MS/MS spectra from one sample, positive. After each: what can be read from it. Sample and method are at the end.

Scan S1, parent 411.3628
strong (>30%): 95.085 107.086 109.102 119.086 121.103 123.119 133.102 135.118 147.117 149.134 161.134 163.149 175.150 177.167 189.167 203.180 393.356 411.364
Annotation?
C29H47O+; most likely C29H46O as [M+H]+. No structure assigned. Confidence 0.82. Observed at 404 s.
Possible structures for C29H46O [M+H]+ (probability): CC1(C)CCC2CCC3(C)C(=CCC4C5(C)CCC(=O)C(C)(C)C5CCC43C)C2C1 (29%); CC1CCC2(C)CCC3(C)C(=CCC4C5(C)CCC(=O)C(C)C5CCC43C)C2C1C (3%); other (68%)
Peak formulas, by exact mass: 95.085 C7H11+; 107.086 C8H11+; 109.102 C8H13+; 119.086 C9H11+; 121.103 C9H13+; 123.119 C9H15+; 133.102 C10H13+; 135.118 C10H15+; 147.117 C11H15+; 149.134 C11H17+; 161.134 C12H17+; 163.149 C12H19+; 175.150 C13H19+; 189.167 C14H21+; 203.180 C15H23+; 393.356 C29H45+ (H2O lost); 411.364 C29H47O+ (precursor)

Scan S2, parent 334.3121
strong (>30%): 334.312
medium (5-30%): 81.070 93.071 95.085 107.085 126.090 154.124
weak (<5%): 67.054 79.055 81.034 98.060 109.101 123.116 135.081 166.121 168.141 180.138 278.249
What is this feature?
Ion formula C22H40NO+; adduct and structure open. Confidence 1.00. Observed at 421 s.
Peak formulas, by exact mass: 67.054 C5H7+; 79.055 C6H7+; 81.034 C5H5O+; 81.070 C6H9+; 93.071 C7H9+; 95.085 C7H11+; 98.060 C5H8NO+; 107.085 C8H11+; 109.101 C8H13+; 123.116 C9H15+; 135.081 C9H11O+ (C13H29N lost); 154.124 C9H16NO+ (C13H24 lost); 168.141 C10H18NO+ (C12H22 lost); 180.138 C11H18NO+ (C11H22 lost); 278.249 C18H32NO+ (C4H8 lost); 334.312 C22H40NO+ (precursor)

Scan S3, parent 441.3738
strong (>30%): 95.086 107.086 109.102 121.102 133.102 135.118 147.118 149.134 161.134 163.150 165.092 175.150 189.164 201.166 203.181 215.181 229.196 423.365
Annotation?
Ion formula C30H49O2+; adduct and structure open. Confidence 1.00. Observed at 364 s.
Peak formulas, by exact mass: 95.086 C7H11+; 107.086 C8H11+; 109.102 C8H13+; 121.102 C9H13+; 133.102 C10H13+; 135.118 C10H15+; 147.118 C11H15+; 149.134 C11H17+; 161.134 C12H17+; 163.150 C12H19+; 165.092 C10H13O2+; 175.150 C13H19+; 189.164 C14H21+; 201.166 C15H21+; 203.181 C15H23+; 215.181 C16H23+; 229.196 C17H25+; 423.365 C30H47O+ (H2O lost)

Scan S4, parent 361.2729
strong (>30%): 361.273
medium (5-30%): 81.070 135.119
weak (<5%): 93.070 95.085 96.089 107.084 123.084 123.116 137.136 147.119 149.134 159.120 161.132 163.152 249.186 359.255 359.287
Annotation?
Ion formula C21H38NaO3+; adduct and structure open. This ion alone may not settle the call. Confidence 0.91. Observed at 375 s.
Peak formulas, by exact mass: 81.070 C6H9+; 93.070 C7H9+; 135.119 C10H15+; 147.119 C11H15+; 149.134 C11H17+; 361.273 C21H38NaO3+ (precursor)

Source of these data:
Source: Homo sapiens
Acquired on: maXis
Method: positive polarity, maXis Q-TOF
Material: homogenized human fecal material
Data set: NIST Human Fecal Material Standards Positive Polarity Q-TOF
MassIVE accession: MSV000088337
